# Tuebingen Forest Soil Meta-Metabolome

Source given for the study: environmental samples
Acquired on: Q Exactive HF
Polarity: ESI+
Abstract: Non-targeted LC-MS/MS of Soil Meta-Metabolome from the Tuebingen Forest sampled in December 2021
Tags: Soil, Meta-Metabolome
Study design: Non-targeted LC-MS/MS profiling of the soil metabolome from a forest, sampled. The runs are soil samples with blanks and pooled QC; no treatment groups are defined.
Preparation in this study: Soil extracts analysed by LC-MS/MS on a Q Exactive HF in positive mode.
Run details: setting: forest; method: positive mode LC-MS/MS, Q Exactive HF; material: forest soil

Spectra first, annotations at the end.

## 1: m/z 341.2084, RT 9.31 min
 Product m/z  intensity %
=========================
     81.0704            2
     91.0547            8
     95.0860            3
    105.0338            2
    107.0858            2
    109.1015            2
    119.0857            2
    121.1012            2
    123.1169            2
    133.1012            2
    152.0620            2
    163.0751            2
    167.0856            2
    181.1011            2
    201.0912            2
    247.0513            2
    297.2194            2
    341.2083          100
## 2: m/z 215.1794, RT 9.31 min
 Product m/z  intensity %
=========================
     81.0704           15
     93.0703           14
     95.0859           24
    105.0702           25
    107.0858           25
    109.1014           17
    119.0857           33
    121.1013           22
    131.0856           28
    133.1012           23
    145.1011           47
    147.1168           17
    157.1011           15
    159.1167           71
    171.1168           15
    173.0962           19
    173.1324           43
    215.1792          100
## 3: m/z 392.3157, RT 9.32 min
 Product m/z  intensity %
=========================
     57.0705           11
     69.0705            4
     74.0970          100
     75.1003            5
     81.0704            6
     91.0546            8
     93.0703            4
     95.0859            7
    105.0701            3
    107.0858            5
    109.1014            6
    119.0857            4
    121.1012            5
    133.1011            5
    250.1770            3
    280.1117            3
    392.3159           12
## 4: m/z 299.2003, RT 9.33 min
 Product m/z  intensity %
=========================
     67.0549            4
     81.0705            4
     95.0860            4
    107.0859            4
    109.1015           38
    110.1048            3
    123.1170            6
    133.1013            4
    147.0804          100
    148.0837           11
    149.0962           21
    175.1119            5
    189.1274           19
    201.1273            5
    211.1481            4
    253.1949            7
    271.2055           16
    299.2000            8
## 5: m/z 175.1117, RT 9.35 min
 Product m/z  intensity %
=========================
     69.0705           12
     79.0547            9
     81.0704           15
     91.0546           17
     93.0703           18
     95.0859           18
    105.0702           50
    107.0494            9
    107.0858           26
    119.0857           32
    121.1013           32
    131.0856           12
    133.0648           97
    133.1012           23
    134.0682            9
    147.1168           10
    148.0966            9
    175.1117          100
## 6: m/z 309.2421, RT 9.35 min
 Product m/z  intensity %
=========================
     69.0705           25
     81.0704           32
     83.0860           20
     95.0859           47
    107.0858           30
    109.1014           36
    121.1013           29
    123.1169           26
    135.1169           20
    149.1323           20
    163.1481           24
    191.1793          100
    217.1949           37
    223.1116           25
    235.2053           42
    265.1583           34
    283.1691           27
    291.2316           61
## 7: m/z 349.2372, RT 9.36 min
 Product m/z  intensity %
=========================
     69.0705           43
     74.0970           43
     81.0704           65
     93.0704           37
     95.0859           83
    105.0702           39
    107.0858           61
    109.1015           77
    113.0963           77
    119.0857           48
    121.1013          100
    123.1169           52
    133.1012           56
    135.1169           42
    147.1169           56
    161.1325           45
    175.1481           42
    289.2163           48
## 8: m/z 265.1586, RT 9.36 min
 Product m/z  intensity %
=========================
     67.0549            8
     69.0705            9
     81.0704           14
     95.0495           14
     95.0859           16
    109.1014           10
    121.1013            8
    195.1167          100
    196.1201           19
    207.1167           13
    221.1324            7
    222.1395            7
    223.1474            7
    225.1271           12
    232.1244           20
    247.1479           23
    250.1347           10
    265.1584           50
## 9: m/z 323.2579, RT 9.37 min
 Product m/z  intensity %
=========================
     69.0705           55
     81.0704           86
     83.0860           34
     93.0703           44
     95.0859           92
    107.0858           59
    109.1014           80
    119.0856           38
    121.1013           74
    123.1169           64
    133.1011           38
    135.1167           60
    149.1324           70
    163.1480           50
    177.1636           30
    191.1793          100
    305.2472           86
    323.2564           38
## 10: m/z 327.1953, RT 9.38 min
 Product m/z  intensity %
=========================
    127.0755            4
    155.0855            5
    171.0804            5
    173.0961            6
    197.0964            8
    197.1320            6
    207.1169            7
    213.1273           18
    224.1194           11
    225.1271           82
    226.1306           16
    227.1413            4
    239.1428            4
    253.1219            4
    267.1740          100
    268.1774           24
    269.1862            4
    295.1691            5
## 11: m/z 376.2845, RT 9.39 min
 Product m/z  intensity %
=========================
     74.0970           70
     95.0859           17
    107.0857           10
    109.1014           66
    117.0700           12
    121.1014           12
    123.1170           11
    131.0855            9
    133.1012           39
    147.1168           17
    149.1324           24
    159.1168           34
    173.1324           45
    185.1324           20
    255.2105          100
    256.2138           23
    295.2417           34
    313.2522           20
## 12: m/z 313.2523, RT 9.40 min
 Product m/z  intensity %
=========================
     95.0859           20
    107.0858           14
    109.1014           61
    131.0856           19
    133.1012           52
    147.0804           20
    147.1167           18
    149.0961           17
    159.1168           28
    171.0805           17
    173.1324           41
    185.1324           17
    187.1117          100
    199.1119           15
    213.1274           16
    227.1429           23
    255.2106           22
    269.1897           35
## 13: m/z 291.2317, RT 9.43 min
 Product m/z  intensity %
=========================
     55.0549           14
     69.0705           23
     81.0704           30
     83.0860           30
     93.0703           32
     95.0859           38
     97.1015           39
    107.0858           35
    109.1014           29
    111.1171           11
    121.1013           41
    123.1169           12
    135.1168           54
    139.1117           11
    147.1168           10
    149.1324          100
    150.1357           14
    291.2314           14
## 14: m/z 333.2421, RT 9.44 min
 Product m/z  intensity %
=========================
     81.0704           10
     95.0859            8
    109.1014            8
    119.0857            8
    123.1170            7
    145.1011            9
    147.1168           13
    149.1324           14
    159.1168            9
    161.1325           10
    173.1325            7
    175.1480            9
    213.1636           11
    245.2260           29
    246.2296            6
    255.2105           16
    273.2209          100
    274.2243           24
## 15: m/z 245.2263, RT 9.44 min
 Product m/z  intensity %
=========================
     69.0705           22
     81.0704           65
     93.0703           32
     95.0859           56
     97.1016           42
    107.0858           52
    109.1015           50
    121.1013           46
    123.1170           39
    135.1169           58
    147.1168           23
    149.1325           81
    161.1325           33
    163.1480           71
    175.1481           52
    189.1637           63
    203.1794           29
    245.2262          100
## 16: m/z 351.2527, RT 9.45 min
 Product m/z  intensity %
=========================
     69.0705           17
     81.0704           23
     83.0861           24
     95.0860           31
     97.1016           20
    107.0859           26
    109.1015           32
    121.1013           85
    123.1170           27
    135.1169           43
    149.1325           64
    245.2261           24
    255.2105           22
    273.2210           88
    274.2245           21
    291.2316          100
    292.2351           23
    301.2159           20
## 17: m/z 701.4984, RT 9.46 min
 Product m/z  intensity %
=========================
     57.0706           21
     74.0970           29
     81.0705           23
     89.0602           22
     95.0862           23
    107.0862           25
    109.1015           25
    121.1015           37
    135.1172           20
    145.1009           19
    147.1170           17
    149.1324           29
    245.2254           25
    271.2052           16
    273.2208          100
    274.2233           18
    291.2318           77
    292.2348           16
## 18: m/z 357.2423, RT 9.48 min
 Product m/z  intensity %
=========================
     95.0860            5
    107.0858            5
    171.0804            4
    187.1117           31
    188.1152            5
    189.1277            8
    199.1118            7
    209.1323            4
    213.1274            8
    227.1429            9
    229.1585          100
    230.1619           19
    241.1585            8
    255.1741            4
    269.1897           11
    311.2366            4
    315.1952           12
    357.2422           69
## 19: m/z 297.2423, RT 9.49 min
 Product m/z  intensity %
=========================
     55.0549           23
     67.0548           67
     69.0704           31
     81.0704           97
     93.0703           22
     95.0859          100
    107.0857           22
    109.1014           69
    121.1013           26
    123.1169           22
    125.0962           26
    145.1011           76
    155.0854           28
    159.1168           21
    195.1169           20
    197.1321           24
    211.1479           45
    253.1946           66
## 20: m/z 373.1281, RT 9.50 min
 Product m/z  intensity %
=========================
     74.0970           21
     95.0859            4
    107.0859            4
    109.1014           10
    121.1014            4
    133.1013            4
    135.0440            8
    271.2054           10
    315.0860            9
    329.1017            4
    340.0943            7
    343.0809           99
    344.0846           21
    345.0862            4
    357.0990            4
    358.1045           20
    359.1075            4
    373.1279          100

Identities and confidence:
1 (341.2084): The ion is C20H30NaO3+. This ion alone may not settle the call.
Annotated peaks: 81.0704: C6H9+; 91.0547: C7H7+; 95.0860: C7H11+; 105.0338: C7H5O+; 107.0858: C8H11+; 109.1015: C8H13+; 119.0857: C9H11+; 152.0620: C12H8+•; 163.0751: C10H11O2+; 167.0856: C13H11+; 181.1011: C14H13+; 201.0912: C13H13O2+; 297.2194: C19H30NaO+ loss of CO2; 341.2083: precursor
2 (215.1794): The ion is C16H23+.
Annotated peaks: 81.0704: C6H9+; 93.0703: C7H9+; 95.0859: C7H11+; 105.0702: C8H9+; 107.0858: C8H11+; 109.1014: C8H13+; 119.0857: C9H11+ loss of C7H12; 157.1011: C12H13+ loss of C4H10; 171.1168: C13H15+ loss of C3H8; 215.1792: precursor
3 (392.3157): The ion is C24H42NO3+. Confidence 0.98.
Annotated peaks: 57.0705: C4H9+; 69.0705: C5H9+; 81.0704: C6H9+; 91.0546: C7H7+; 93.0703: C7H9+; 95.0859: C7H11+; 107.0858: C8H11+; 109.1014: C8H13+; 392.3159: precursor
4 (299.2003): The ion is C20H27O2+. Likely class: Prenol lipids.
Annotated peaks: 107.0859: C8H11+; 109.1015: C8H13+; 147.0804: C10H11O+; 175.1119: C12H15O+; 189.1274: C13H17O+; 201.1273: C14H17O+ loss of C6H10O; 253.1949: C19H25+ loss of CH2O2; 271.2055: C19H27O+ loss of CO; 299.2000: precursor
5 (175.1117): The ion is C12H15O+. Confidence 1.00.
Annotated peaks: 69.0705: C5H9+; 79.0547: C6H7+ loss of C6H8O; 81.0704: C6H9+ loss of C6H6O; 91.0546: C7H7+ loss of C5H8O; 93.0703: C7H9+ loss of C5H6O; 95.0859: C7H11+ loss of C5H4O; 105.0702: C8H9+ loss of C4H6O; 107.0494: C7H7O+ loss of C5H8; 107.0858: C8H11+ loss of C4H4O; 119.0857: C9H11+ loss of C3H4O; 133.0648: C9H9O+ loss of C3H6; 175.1117: precursor
6 (309.2421): The ion is C19H33O3+. Confidence 1.00.
Annotated peaks: 69.0705: C5H9+; 81.0704: C6H9+; 83.0860: C6H11+; 95.0859: C7H11+; 107.0858: C8H11+; 109.1014: C8H13+; 149.1323: C11H17+; 163.1481: C12H19+; 191.1793: C14H23+; 217.1949: C16H25+ loss of C3H8O3; 235.2053: C16H27O+ loss of C3H6O2; 291.2316: C19H31O2+ loss of H2O
7 (349.2372): The ion is C21H33O4+.
Annotated peaks: 69.0705: C5H9+; 81.0704: C6H9+; 93.0704: C7H9+; 95.0859: C7H11+; 105.0702: C8H9+; 107.0858: C8H11+; 109.1015: C8H13+; 113.0963: C7H13O+; 119.0857: C9H11+; 161.1325: C12H17+; 175.1481: C13H19+; 289.2163: C19H29O2+ loss of C2H4O2
8 (265.1586): The ion is C19H21O+. Confidence 0.99.
Annotated peaks: 67.0549: C5H7+; 69.0705: C5H9+; 81.0704: C6H9+; 95.0495: C6H7O+; 95.0859: C7H11+; 109.1014: C8H13+; 195.1167: C15H15+ loss of C4H6O; 207.1167: C16H15+ loss of C3H6O; 221.1324: C17H17+ loss of C2H4O; 225.1271: C16H17O+ loss of C3H4; 232.1244: C18H16+•; 247.1479: C19H19+ loss of H2O; 250.1347: C18H18O+•; 265.1584: precursor
9 (323.2579): Likely formula C20H34O3 ([M+H]+, ion C20H35O3+). Confidence 0.84.
Annotated peaks: 69.0705: C5H9+; 81.0704: C6H9+; 83.0860: C6H11+; 93.0703: C7H9+; 95.0859: C7H11+; 107.0858: C8H11+; 109.1014: C8H13+; 119.0856: C9H11+; 149.1324: C11H17+; 163.1480: C12H19+; 177.1636: C13H21+; 191.1793: C14H23+; 305.2472: C20H33O2+ loss of H2O; 323.2564: precursor
10 (327.1953): The ion is C21H27O3+.
Annotated peaks: 155.0855: C12H11+; 171.0804: C12H11O+; 173.0961: C12H13O+; 197.0964: C14H13O+; 197.1320: C15H17+; 207.1169: C16H15+; 213.1273: C15H17O+; 224.1194: C16H16O+•; 225.1271: C16H17O+; 253.1219: C17H17O2+ loss of C4H10O; 267.1740: C19H23O+ loss of C2H4O2; 295.1691: C20H23O2+ loss of CH4O
11 (376.2845): The ion is C23H38NO3+. Confidence 1.00.
Annotated peaks: 95.0859: C7H11+; 107.0857: C8H11+; 109.1014: C8H13+; 117.0700: C9H9+; 149.1324: C11H17+; 185.1324: C14H17+; 255.2105: C19H27+; 295.2417: C22H31+ loss of CH7NO3; 313.2522: C22H33O+ loss of CH5NO2
12 (313.2523): The ion is C22H33O+. Confidence 1.00. Co-elutes with 11, which gives this ion as a fragment: possibly formed in the source.
Annotated peaks: 95.0859: C7H11+; 107.0858: C8H11+; 109.1014: C8H13+; 147.0804: C10H11O+; 171.0805: C12H11O+; 185.1324: C14H17+; 187.1117: C13H15O+; 199.1119: C14H15O+; 213.1274: C15H17O+; 227.1429: C16H19O+ loss of C6H14; 255.2106: C19H27+ loss of C3H6O; 269.1897: C19H25O+ loss of C3H8
13 (291.2317): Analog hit: FA 18:3;O | [M+H-H2O]+ | delta +14.0157 | +CH2. That gives C19H31O2+. Suggests one more CH2 (methylated form or homolog). Treat the relationship as a lead only. Co-elutes with 16, which gives this ion as a fragment: possibly formed in the source.
Annotated peaks: 55.0549: C4H7+; 69.0705: C5H9+; 81.0704: C6H9+; 83.0860: C6H11+; 93.0703: C7H9+; 95.0859: C7H11+; 97.1015: C7H13+; 107.0858: C8H11+; 109.1014: C8H13+; 111.1171: C8H15+; 149.1324: C11H17+; 291.2314: precursor
14 (333.2421): The ion is C21H33O3+.
Annotated peaks: 81.0704: C6H9+; 95.0859: C7H11+; 109.1014: C8H13+; 119.0857: C9H11+; 149.1324: C11H17+; 161.1325: C12H17+; 175.1480: C13H19+; 213.1636: C16H21+; 245.2260: C18H29+ loss of C3H4O3; 255.2105: C19H27+ loss of C2H6O3; 273.2209: C19H29O+ loss of C2H4O2
15 (245.2263): The ion is C18H29+. Confidence 1.00. May be an in-source fragment of 14.
Annotated peaks: 69.0705: C5H9+; 81.0704: C6H9+; 93.0703: C7H9+; 95.0859: C7H11+; 97.1016: C7H13+; 107.0858: C8H11+; 109.1015: C8H13+; 149.1325: C11H17+ loss of C7H12; 161.1325: C12H17+ loss of C6H12; 163.1480: C12H19+ loss of C6H10; 175.1481: C13H19+ loss of C5H10; 189.1637: C14H21+ loss of C4H8; 203.1794: C15H23+ loss of C3H6; 245.2262: precursor
16 (351.2527): Likely formula C21H34O4 ([M+H]+, ion C21H35O4+). Confidence 0.97.
Annotated peaks: 69.0705: C5H9+; 81.0704: C6H9+; 83.0861: C6H11+; 95.0860: C7H11+; 97.1016: C7H13+; 107.0859: C8H11+; 109.1015: C8H13+; 149.1325: C11H17+; 245.2261: C18H29+; 255.2105: C19H27+ loss of C2H8O4; 273.2210: C19H29O+ loss of C2H6O3; 291.2316: C19H31O2+ loss of C2H4O2; 301.2159: C20H29O2+ loss of CH6O2
17 (701.4984): The ion is C42H69O8+. Confidence 0.99.
Annotated peaks: 57.0706: C4H9+; 81.0705: C6H9+; 95.0862: C7H11+; 107.0862: C8H11+; 109.1015: C8H13+; 149.1324: C11H17+; 271.2052: C19H27O+; 273.2208: C19H29O+; 291.2318: C19H31O2+
Chance of each structure for C21H34O4 [2M+H]+: C=C1CCC2C(C)(C(=O)OC)CCCC2(C)C1CCC(C)CC(=O)O: 0.14; not listed: 0.86
18 (357.2423): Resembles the [M+H]+ spectrum of 1,4a-dimethyl-9-oxo-7-propan-2-yl-3,4,10,10a-tetrahydro-2H-phenanthrene-1-carboxylic acid (CC(C)c1ccc2c(c1)C(=O)CC1C(C)(C(=O)O)CCCC21C, m/z 315.1955); the precursor differs by +C3H6. Formula C23H32O3, [M+H]+. Treat the relationship as a lead only.
Annotated peaks: 107.0858: C8H11+; 171.0804: C12H11O+; 187.1117: C13H15O+; 189.1277: C13H17O+; 199.1118: C14H15O+; 209.1323: C16H17+; 213.1274: C15H17O+; 227.1429: C16H19O+; 229.1585: C16H21O+; 241.1585: C17H21O+; 255.1741: C18H23O+; 269.1897: C19H25O+ loss of C4H8O2; 311.2366: C22H31O+ loss of CH2O2; 315.1952: C20H27O3+ loss of C3H6; 357.2422: precursor
19 (297.2423): The ion is C18H33O3+.
Annotated peaks: 55.0549: C4H7+; 67.0548: C5H7+; 69.0704: C5H9+; 81.0704: C6H9+; 93.0703: C7H9+; 95.0859: C7H11+; 107.0857: C8H11+; 109.1014: C8H13+; 125.0962: C8H13O+
20 (373.1281): Likely formula C20H20O7 ([M+H]+, ion C20H21O7+).
Annotated peaks: 95.0859: C7H11+; 109.1014: C8H13+; 135.0440: C8H7O2+; 315.0860: C17H15O6+ loss of C3H6O; 329.1017: C18H17O6+ loss of C2H4O; 343.0809: C18H15O7+ loss of C2H6; 358.1045: C19H18O7+•; 373.1279: precursor
